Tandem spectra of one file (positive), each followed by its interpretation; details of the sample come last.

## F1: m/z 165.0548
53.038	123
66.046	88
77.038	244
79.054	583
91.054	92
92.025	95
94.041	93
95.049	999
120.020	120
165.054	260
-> Ion formula C9H9O3+; adduct and structure open. (p = 1.00). Eluted at 7.7 min.
Annotated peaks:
- 165.054 = C9H9O3+ (precursor)
- 120.020 = C7H4O2+•
- 95.049 = C6H7O+ loss of C3H2O2
- 91.054 = C7H7+ loss of C2H2O3
- 79.054 = C6H7+ loss of C3H2O3
- 77.038 = C6H5+ loss of C3H4O3
- 53.038 = C4H5+

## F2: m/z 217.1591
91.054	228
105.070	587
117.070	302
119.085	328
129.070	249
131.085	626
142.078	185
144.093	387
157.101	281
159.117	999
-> Ion formula C15H21O+; adduct and structure open. (p = 1.00). Eluted at 7.8 min.
Annotated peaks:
- 159.117 = C12H15+ loss of C3H6O
- 157.101 = C12H13+ loss of C3H8O
- 144.093 = C11H12+•
- 142.078 = C11H10+•
- 131.085 = C10H11+ loss of C5H10O
- 129.070 = C10H9+ loss of C5H12O
- 119.085 = C9H11+ loss of C6H10O
- 117.070 = C9H9+
- 105.070 = C8H9+
- 91.054 = C7H7+

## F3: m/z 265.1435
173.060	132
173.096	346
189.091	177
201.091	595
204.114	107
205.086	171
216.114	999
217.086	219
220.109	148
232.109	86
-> Ion formula C15H21O4+; adduct and structure open. (p = 1.00). Eluted at 7.9 min.
Annotated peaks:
- 220.109 = C13H16O3+•
- 217.086 = C13H13O3+ loss of C2H8O
- 216.114 = C14H16O2+•
- 205.086 = C12H13O3+ loss of C3H8O
- 204.114 = C13H16O2+•
- 201.091 = C13H13O2+ loss of C2H8O2
- 189.091 = C12H13O2+ loss of C3H8O2
- 173.096 = C12H13O+ loss of C3H8O3

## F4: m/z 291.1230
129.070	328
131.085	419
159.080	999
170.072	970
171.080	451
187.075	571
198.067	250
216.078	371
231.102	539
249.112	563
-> Ion formula C16H19O5+; adduct and structure open. (p = 0.99). Eluted at 7.9 min.
Candidates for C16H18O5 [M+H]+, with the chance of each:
- C=C(COC(C)=O)C1Cc2cc(C(C)=O)c(OC)cc2O1 7%
- COc1c(OC)c(OC(C)=O)c2cc(C)c(C)cc2c1O 4%
- C=C(COC(C)=O)C1Cc2cc(OC)c(C(C)=O)cc2O1 3%
- none of these 86%
Annotated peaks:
- 249.112 = C14H17O4+ loss of C2H2O
- 231.102 = C14H15O3+ loss of C2H4O2
- 216.078 = C13H12O3+•
- 198.067 = C13H10O2+•
- 187.075 = C12H11O2+
- 171.080 = C12H11O+
- 170.072 = C12H10O+•
- 159.080 = C11H11O+
- 131.085 = C10H11+
- 129.070 = C10H9+

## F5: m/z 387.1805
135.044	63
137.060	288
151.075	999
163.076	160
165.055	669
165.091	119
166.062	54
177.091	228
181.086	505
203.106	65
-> Ion formula C22H27O6+; adduct and structure open. (p = 1.00). Eluted at 7.9 min.
Annotated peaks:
- 203.106 = C13H15O2+
- 181.086 = C10H13O3+
- 177.091 = C11H13O2+
- 165.091 = C10H13O2+
- 165.055 = C9H9O3+
- 163.076 = C10H11O2+
- 151.075 = C9H11O2+
- 137.060 = C8H9O2+
- 135.044 = C8H7O2+

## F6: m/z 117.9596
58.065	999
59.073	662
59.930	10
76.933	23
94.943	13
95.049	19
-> No confident match or formula. Eluted at 7.7 min.

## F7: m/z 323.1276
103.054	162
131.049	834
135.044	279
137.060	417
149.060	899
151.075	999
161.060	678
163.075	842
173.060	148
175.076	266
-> Ion formula C20H19O4+; adduct and structure open. (p = 1.00). Eluted at 7.7 min.
Annotated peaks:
- 175.076 = C11H11O2+
- 173.060 = C11H9O2+
- 163.075 = C10H11O2+
- 161.060 = C10H9O2+
- 151.075 = C9H11O2+
- 149.060 = C9H9O2+
- 137.060 = C8H9O2+
- 135.044 = C8H7O2+
- 131.049 = C9H7O+
- 103.054 = C8H7+

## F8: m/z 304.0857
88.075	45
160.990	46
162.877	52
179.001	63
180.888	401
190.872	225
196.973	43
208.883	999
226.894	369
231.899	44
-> Not annotated. Eluted at 7.7 min.

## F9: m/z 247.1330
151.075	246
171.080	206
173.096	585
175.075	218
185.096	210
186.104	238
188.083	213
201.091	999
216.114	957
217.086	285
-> Formula only (level 4): ion C15H19O3+; adduct uncertain. Eluted at 8.0 min.
Annotated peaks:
- 217.086 = C13H13O3+ loss of C2H6
- 216.114 = C14H16O2+•
- 201.091 = C13H13O2+ loss of C2H6O
- 188.083 = C12H12O2+•
- 186.104 = C13H14O+•
- 185.096 = C13H13O+ loss of C2H6O2
- 175.075 = C11H11O2+ loss of C4H8O
- 173.096 = C12H13O+ loss of C3H6O2
- 171.080 = C12H11O+ loss of C3H8O2
- 151.075 = C9H11O2+ loss of C6H8O

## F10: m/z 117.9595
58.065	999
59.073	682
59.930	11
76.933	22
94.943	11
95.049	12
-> No confident match or formula. Eluted at 7.8 min.

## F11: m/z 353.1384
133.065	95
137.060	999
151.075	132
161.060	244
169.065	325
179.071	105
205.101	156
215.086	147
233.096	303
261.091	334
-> Tentative composition C21H21O5+. (p = 0.70). Eluted at 7.7 min.
Annotated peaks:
- 261.091 = C18H13O2+ loss of C3H8O3
- 233.096 = C17H13O+
- 205.101 = C16H13+
- 179.071 = C10H11O3+
- 169.065 = C12H9O+
- 161.060 = C10H9O2+
- 151.075 = C9H11O2+
- 137.060 = C8H9O2+
- 133.065 = C9H9O+

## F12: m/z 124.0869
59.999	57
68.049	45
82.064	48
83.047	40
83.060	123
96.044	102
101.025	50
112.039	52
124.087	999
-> Ion formula C6H10N3+; adduct and structure open. (p = 1.00). Eluted at 7.8 min.
Annotated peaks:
- 124.087 = C6H10N3+ (precursor)
- 83.060 = C4H7N2+ loss of C2H3N
- 82.064 = C5H8N+ loss of CH2N2
- 68.049 = C4H6N+ loss of C2H4N2

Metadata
Organism: Piper nigrum
Study design: Test dataset for a metabolomics workshop on feature-based molecular networking. Extracts of three Piper species were analysed by untargeted LC-MS/MS with blanks and system suitability runs.
Method: Orbitrap ID-X, LC-MS/MS
Dataset: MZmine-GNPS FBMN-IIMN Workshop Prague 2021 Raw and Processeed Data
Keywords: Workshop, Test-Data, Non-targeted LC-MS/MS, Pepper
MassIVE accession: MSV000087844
